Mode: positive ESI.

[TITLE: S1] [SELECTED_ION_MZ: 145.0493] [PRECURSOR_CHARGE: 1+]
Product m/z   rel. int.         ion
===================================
    145.050         190 C6H9O4+ (precursor)
    127.039         235 C6H7O3+ loss of H2O
    122.019         136
    101.024          24
     99.044         999 C5H7O2+ loss of CH2O2
     97.029          25
     85.029          79 C4H5O2+ loss of C2H4O2
     83.013          42 C4H3O2+ loss of C2H6O2
     81.034          90 C5H5O+ loss of CH2O2 + H2O
     71.050         234 C4H7O+ loss of C2H2O3
END
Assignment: Composition C6H9O4+; not identified further. It comes off at 0.6 min.

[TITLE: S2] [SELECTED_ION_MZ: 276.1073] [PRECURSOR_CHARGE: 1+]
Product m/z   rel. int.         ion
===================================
    276.108          32 C11H18NO7+ (precursor)
    186.076         101 C8H12NO4+ loss of C3H6O3
    168.066         159 C8H10NO3+
    144.066         206 C6H10NO3+
    138.055         999  C7H8NO2+
    126.055         181  C6H8NO2+
    109.029          34
     98.061          79   C5H8NO+
     96.045         104   C5H6NO+
     84.045          59   C4H6NO+
END
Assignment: Composition C11H18NO7+; not identified further. It comes off at 0.6 min.

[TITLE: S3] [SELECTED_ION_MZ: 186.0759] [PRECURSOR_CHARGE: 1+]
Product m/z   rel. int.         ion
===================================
    186.076         412 C8H12NO4+ (precursor)
    168.066         180 C8H10NO3+ loss of H2O
    144.066         368 C6H10NO3+ loss of C2H2O
    138.055         999 C7H8NO2+ loss of CH4O2
    126.055         645 C6H8NO2+ loss of C2H4O2
    114.055         960 C5H8NO2+ loss of C3H4O2
     98.060         170 C5H8NO+ loss of C3H4O3
     96.045         209 C5H6NO+ loss of C3H6O3
     85.029         603   C4H5O2+
     84.045         228   C4H6NO+
END
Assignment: Composition C8H12NO4+; not identified further. It comes off at 0.6 min.

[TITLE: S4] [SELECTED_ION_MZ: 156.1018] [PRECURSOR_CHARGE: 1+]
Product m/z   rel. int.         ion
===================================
    140.071         703 C7H10NO2+ loss of CH4
    125.003         671
    112.112         497 C7H14N+ loss of CO2
    112.076         584 C6H10NO+ loss of C2H4O
     98.061         999 C5H8NO+ loss of C3H6O
     97.008         380
     96.045         391 C5H6NO+ loss of C3H8O
     86.061         347 C4H8NO+ loss of C4H6O
     84.045         289 C4H6NO+ loss of C4H8O
     70.066         226 C4H8N+ loss of C4H6O2
END
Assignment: Composition C8H14NO2+; not identified further. It comes off at 0.6 min.

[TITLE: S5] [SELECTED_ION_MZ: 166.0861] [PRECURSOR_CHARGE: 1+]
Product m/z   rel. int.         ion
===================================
    166.086         203 C9H12NO2+ (precursor)
    142.967         795
    138.103          58
    138.091          44 C8H12NO+ loss of CO
    138.055          36
    120.081         999 C8H10N+ loss of CH2O2
    119.951          89
    108.045          56 C6H6NO+ loss of C3H6O
    103.055          57 C8H7+ loss of CH5NO2
     83.930          68
END
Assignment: C9H12NO2+; most likely C9H11NO2 as [M+H]+. No structure assigned. It comes off at 0.6 min.
Ranked candidates for C9H11NO2 [M+H]+: Phenylalanine, NC(Cc1ccccc1)C(=O)O (0.47) | something else (0.53)

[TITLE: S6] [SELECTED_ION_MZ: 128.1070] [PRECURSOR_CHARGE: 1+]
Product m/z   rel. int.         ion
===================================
    128.107         999 C7H14NO+ (precursor)
    110.060         102
    110.032          57
    100.076          98 C5H10NO+ loss of C2H4
     87.068          33
     86.061         780 C4H8NO+ loss of C3H6
     83.050          21
     82.066         341 C5H8N+ loss of C2H6O
     82.037          31
     80.050          22
END
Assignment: Composition C7H14NO+; not identified further. It comes off at 0.7 min.

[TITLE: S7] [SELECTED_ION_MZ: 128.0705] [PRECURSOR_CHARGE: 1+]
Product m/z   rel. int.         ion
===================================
    128.071         561 C6H10NO2+ (precursor)
    110.060         134 C6H8NO+ loss of H2O
    110.032          83
    100.076         127 C5H10NO+ loss of CO
     87.068          58
     86.061         999 C4H8NO+ loss of C2H2O
     84.081          29
     82.066         456 C5H8N+ loss of CH2O2
     82.037          39
     80.050          33
END
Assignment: Composition C6H10NO2+; not identified further. It comes off at 0.7 min.

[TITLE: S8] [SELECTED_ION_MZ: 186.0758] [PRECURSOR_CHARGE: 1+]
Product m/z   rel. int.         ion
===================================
    186.076         999 C8H12NO4+ (precursor)
    144.066         241 C6H10NO3+ loss of C2H2O
    140.071         161 C7H10NO2+ loss of CH2O2
    129.102         130
    126.055         489 C6H8NO2+ loss of C2H4O2
    114.055         175 C5H8NO2+ loss of C3H4O2
    100.076         184 C5H10NO+ loss of C3H2O3
     98.060         201 C5H8NO+ loss of C3H4O3
     86.061         106   C4H8NO+
     80.050         103    C5H6N+
END
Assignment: Composition C8H12NO4+; not identified further. It comes off at 1.1 min.

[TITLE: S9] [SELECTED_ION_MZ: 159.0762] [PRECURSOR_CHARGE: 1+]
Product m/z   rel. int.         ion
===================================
    159.076         999 C6H11N2O3+ (precursor)
    117.066          45 C4H9N2O2+ loss of C2H2O
    114.055          25
    113.071         727 C5H9N2O+ loss of CH2O2
     96.045          28 C5H6NO+ loss of CH5NO2
     95.061          19 C5H7N2+ loss of CH2O2 + H2O
     84.045          79 C4H6NO+ loss of C2H5NO2
     83.061         160 C4H7N2+ loss of C2H4O3
     72.045          69 C3H6NO+ loss of C3H5NO2
     70.066         177
END
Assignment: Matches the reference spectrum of 5-hydroxyectoine. Formula C6H10N2O3, ion [M+H]+, structure C1NC(C)=NC(C(=O)O)C1O. Stereochemistry is not determined. It comes off at 1.1 min.

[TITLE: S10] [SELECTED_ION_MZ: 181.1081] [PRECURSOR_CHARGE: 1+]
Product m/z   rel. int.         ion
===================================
    181.108         561 C8H13N4O+ (precursor)
    163.098          93 C8H11N4+ loss of H2O
    152.082          26
    139.098         999 C6H11N4+ loss of C2H2O
    126.090          76
    122.071          35
    121.076          59 C7H9N2+ loss of CH4N2O
    110.072          87 C5H8N3+ loss of C3H5NO
     98.072          59 C4H8N3+ loss of C4H5NO
     97.077         180 C5H9N2+ loss of C3H4N2O
END
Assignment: C8H13N4O+; most likely C8H12N4O as [M+H]+. No structure assigned. It comes off at 1.2 min.

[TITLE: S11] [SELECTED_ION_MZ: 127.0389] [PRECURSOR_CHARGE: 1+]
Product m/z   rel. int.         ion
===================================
    127.039         467 C6H7O3+ (precursor)
    109.029         999 C6H5O2+ loss of H2O
     99.045         161 C5H7O2+ loss of CO
     97.029          44 C5H5O2+ loss of CH2O
     85.029          44 C4H5O2+ loss of C2H2O
     83.013          35
     81.034         706 C5H5O+ loss of CH2O2
     71.050         105 C4H7O+ loss of C2O2
END
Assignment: Composition C6H7O3+; not identified further. It comes off at 1.2 min.

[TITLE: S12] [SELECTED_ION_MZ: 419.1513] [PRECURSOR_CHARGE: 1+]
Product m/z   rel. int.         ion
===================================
    212.074         771 C10H14NO2S+
    211.083         138
    210.080         999 C7H16NO4S+
    125.007          22
    123.011          31
     88.076          49  C4H10NO+
END
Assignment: Composition C14H31N2O8S2+; not identified further. It comes off at 1.3 min.

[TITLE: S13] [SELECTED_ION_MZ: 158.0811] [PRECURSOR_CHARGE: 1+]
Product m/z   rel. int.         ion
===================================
    158.081         716 C7H12NO3+ (precursor)
    140.071         405 C7H10NO2+ loss of H2O
    116.006         380
    112.087         503
    112.076         999 C6H10NO+ loss of CH2O2
     98.061         280 C5H8NO+ loss of C2H4O2
     86.061         951 C4H8NO+ loss of C3H4O2
     84.045         172 C4H6NO+ loss of C3H6O2
     73.029         165 C3H5O2+ loss of C4H7NO
     70.066         313 C4H8N+ loss of C3H4O3
END
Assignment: Composition C7H12NO3+; not identified further. It comes off at 1.4 min.

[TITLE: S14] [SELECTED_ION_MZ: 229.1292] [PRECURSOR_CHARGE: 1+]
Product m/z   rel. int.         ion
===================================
    229.130         999 C9H17N4O3+ (precursor)
    212.103         347 C9H14N3O3+ loss of NH3
    170.093         132 C7H12N3O2+ loss of C2H5NO
    170.081         158 C8H12NO3+ loss of CH5N3
    128.071         358 C6H10NO2+
    127.087          78 C6H11N2O+
    112.087         120  C5H10N3+
    100.076         138  C5H10NO+
     84.081         225   C5H10N+
     70.066         433    C4H8N+
END
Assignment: C9H17N4O3+; most likely C9H16N4O3 as [M+H]+. No structure assigned. It comes off at 1.5 min.

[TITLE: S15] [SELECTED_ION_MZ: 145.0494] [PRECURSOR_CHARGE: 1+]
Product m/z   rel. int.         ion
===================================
    145.050         274 C6H9O4+ (precursor)
    127.039         295 C6H7O3+ loss of H2O
    121.966         157
     99.045         999 C5H7O2+ loss of CH2O2
     97.029         283 C5H5O2+ loss of CH4O2
     86.061         123
     85.029         899 C4H5O2+ loss of C2H4O2
     83.013         122 C4H3O2+ loss of C2H6O2
     81.034         158 C5H5O+ loss of CH2O2 + H2O
     71.050         213 C4H7O+ loss of C2H2O3
END
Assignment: Composition C6H9O4+; not identified further. It comes off at 1.5 min.

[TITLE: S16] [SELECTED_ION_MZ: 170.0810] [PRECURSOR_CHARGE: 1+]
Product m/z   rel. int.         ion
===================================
    170.081         897 C8H12NO3+ (precursor)
    152.071         548 C8H10NO2+ loss of H2O
    149.012         165
    142.086         290 C7H12NO2+ loss of CO
    128.071         256 C6H10NO2+ loss of C2H2O
    124.076         635 C7H10NO+ loss of CH2O2
     96.081         530 C6H10N+ loss of C2H2O3
     84.045         999 C4H6NO+ loss of C4H6O2
     71.050         170 C4H7O+ loss of C4H5NO2
     70.066         171    C4H8N+
END
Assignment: Composition C8H12NO3+; not identified further. It comes off at 1.5 min.

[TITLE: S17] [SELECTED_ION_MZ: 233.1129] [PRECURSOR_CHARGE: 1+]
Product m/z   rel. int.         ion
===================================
    233.112         215 C9H17N2O5+ (precursor)
    216.087         277 C9H14NO5+ loss of NH3
    170.081         183 C8H12NO3+ loss of CH5NO2
    128.071         282 C6H10NO2+
    104.071         515 C4H10NO2+
     87.045         285   C4H7O2+
     86.097         545   C5H12N+
     86.061         242   C4H8NO+
     84.045         316   C4H6NO+
     72.081         999   C4H10N+
END
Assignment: C9H17N2O5+; most likely C9H16N2O5 as [M+H]+. No structure assigned. Likely class: Carboxylic acids and derivatives. It comes off at 1.5 min.

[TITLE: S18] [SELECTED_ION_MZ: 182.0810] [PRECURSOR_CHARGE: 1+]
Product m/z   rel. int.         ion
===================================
    182.080          54 C9H12NO3+ (precursor)
    165.055         342 C9H9O3+ loss of NH3
    147.044         192 C9H7O2+ loss of H2O + NH3
    140.102          35
    136.076         999 C8H10NO+ loss of CH2O2
    123.044         443 C7H7O2+ loss of C2H5NO
    119.049         323 C8H7O+ loss of CH5NO2
     96.045          24
     95.050          88 C6H7O+ loss of C3H5NO2
     91.055         190 C7H7+ loss of C2H5NO3
END
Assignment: Composition C9H12NO3+; not identified further. Likely class: Carboxylic acids and derivatives. It comes off at 1.6 min.

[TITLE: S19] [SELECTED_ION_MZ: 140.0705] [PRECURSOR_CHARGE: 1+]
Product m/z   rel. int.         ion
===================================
    140.069         956 C7H10NO2+ (precursor)
    138.055          94
    122.060         352 C7H8NO+ loss of H2O
    116.973         298
    116.967         489
    112.076         260 C6H10NO+ loss of CO
     98.061          90 C5H8NO+ loss of C2H2O
     94.066         999 C6H8N+ loss of CH2O2
     80.050         251 C5H6N+ loss of C2H4O2
     70.066          86 C4H8N+ loss of C3H2O2
END
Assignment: Composition C7H10NO2+; not identified further. It comes off at 1.7 min.

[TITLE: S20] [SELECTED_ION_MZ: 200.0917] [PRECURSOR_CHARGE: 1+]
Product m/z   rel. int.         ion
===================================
    200.092         999 C9H14NO4+ (precursor)
    175.119         138
    129.102          59
    116.071          46 C5H10NO2+ loss of C4H4O2
    114.055          51 C5H8NO2+ loss of C4H6O2
     88.076         106  C4H10NO+
     86.097         152   C5H12N+
     84.045         227   C4H6NO+
     83.061          69
     70.066          96    C4H8N+
END
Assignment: Composition C9H14NO4+; not identified further. It comes off at 1.8 min.

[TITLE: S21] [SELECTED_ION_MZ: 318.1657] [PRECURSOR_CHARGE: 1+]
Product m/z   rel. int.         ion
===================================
    201.123         328 C9H17N2O3+
    187.108         132 C8H15N2O3+
    173.129         999 C8H17N2O2+
    159.113         214 C7H15N2O2+
    128.107         109  C7H14NO+
    110.072         101   C5H8N3+
    101.071         182  C4H9N2O+
     74.061         199   C3H8NO+
     72.081         418   C4H10N+
     70.066         119    C4H8N+
END
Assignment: C13H24N3O6+; most likely C13H23N3O6 as [M+H]+. No structure assigned. It comes off at 1.8 min.

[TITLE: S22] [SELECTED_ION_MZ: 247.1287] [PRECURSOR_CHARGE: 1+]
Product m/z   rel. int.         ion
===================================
    120.066         578 C4H10NO3+
    110.072         266
    102.055         462  C4H8NO2+
    100.076         214  C5H10NO+
     87.100         249
     86.097         999   C5H12N+
     86.061         389   C4H8NO+
     84.045         395   C4H6NO+
     74.061         410   C3H8NO+
     70.066         273    C4H8N+
END
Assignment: C10H19N2O5+; most likely C10H18N2O5 as [M+H]+. No structure assigned. Likely class: Carboxylic acids and derivatives. It comes off at 1.8 min.

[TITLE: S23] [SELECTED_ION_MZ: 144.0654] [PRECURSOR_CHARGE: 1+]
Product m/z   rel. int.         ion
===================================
    128.071         535
    116.006         648
    110.060         309
    100.076         242 C5H10NO+ loss of CO2
    100.022         231
     86.061         333 C4H8NO+ loss of C2H2O2
     83.050         269 C5H7O+ loss of CH3NO2
     81.034         297 C5H5O+ loss of CH5NO2
     74.061         999 C3H8NO+ loss of C3H2O2
     73.029         247 C3H5O2+ loss of C3H5NO
END
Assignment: Composition C6H10NO3+; not identified further. It comes off at 1.8 min.

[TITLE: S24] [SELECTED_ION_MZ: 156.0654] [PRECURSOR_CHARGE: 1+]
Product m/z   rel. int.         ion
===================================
    140.071         411
    112.112          76
    112.087         156
    112.076          81 C6H10NO+ loss of CO2
    112.040         145 C5H6NO2+ loss of C2H4O
     98.061         147 C5H8NO+ loss of C2H2O2
     86.061         999 C4H8NO+ loss of C3H2O2
     84.045          84 C4H6NO+ loss of C3H4O2
     73.029         190 C3H5O2+ loss of C4H5NO
     70.066         151 C4H8N+ loss of C3H2O3
END
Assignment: Composition C7H10NO3+; not identified further. It comes off at 1.8 min.

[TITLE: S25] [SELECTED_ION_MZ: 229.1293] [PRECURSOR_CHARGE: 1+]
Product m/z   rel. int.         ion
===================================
    229.130         999 C9H17N4O3+ (precursor)
    212.103         367 C9H14N3O3+ loss of NH3
    170.093         130 C7H12N3O2+ loss of C2H5NO
    170.081         165 C8H12NO3+ loss of CH5N3
    128.071         363 C6H10NO2+
    127.087          75 C6H11N2O+
    112.087         115  C5H10N3+
    100.076         124  C5H10NO+
     84.081         234   C5H10N+
     70.066         423    C4H8N+
END
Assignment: C9H17N4O3+; most likely C9H16N4O3 as [M+H]+. No structure assigned. It comes off at 1.9 min.

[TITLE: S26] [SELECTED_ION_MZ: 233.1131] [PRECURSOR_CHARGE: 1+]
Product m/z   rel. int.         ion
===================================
    198.076         414 C9H12NO4+ loss of H2O + NH3
    187.108         641 C8H15N2O3+ loss of CH2O2
    170.081         418 C8H12NO3+ loss of CH5NO2
    152.071         562 C8H10NO2+ loss of CH7NO3
    127.087         385 C6H11N2O+
    118.087         633 C5H12NO2+
    104.071         783 C4H10NO2+
     88.040         673  C3H6NO2+
     84.045         454   C4H6NO+
     72.081         999   C4H10N+
END
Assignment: C9H17N2O5+; most likely C9H16N2O5 as [M+H]+. No structure assigned. It comes off at 1.9 min.

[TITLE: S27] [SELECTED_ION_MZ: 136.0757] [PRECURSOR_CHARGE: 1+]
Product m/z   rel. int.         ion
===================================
    136.076         555 C8H10NO+ (precursor)
    119.049         491 C8H7O+ loss of NH3
    118.065          47 C8H8N+ loss of H2O
    109.065          23
    107.049          38
     91.055         999 C7H7+ loss of CH3NO
END
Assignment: Composition C8H10NO+; not identified further. It comes off at 2.0 min.

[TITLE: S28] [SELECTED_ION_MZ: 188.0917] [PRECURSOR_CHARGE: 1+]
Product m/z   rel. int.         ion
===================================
    188.092         170 C8H14NO4+ (precursor)
    170.081          58 C8H12NO3+ loss of H2O
    142.086          79 C7H12NO2+ loss of CH2O2
    128.071         999 C6H10NO2+ loss of C2H4O2
    124.076          43 C7H10NO+ loss of CH2O2 + H2O
    100.076          60 C5H10NO+ loss of C3H4O3
     90.055         108 C3H8NO2+ loss of C5H6O2
     82.066          55    C5H8N+
     72.045          51   C3H6NO+
     71.050         220    C4H7O+
END
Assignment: Composition C8H14NO4+; not identified further. It comes off at 2.1 min.

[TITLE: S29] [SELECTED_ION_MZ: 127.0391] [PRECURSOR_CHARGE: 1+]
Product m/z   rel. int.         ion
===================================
    127.039         999 C6H7O3+ (precursor)
    109.029         306 C6H5O2+ loss of H2O
     99.044          74 C5H7O2+ loss of CO
     97.029          18 C5H5O2+ loss of CH2O
     85.052          16
     85.029          20 C4H5O2+ loss of C2H2O
     83.050          36 C5H7O+ loss of CO2
     83.013          17 C4H3O2+ loss of C2H4O
     81.034         209 C5H5O+ loss of CH2O2
     71.050          75 C4H7O+ loss of C2O2
END
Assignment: Composition C6H7O3+; not identified further. It comes off at 2.1 min.

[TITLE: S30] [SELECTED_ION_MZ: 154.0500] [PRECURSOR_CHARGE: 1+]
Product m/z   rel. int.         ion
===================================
    154.050         971 C7H8NO3+ (precursor)
    136.076          37
    136.039          62 C7H6NO2+ loss of H2O
    126.055         999 C6H8NO2+ loss of CO
    110.061          40 C6H8NO+ loss of CO2
    108.045          92 C6H6NO+ loss of CH2O2
     86.061         233
     84.045         114 C4H6NO+ loss of C3H2O2
     81.034          48 C5H5O+ loss of C2H3NO2
     80.050         110 C5H6N+ loss of C2H2O3
END
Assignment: Composition C7H8NO3+; not identified further. It comes off at 2.2 min.

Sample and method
Organism: Streptomyces clavuligerus
MS platform: Q Exactive
Sample metadata: extract: methanol; genotype: nocE overexpression
Data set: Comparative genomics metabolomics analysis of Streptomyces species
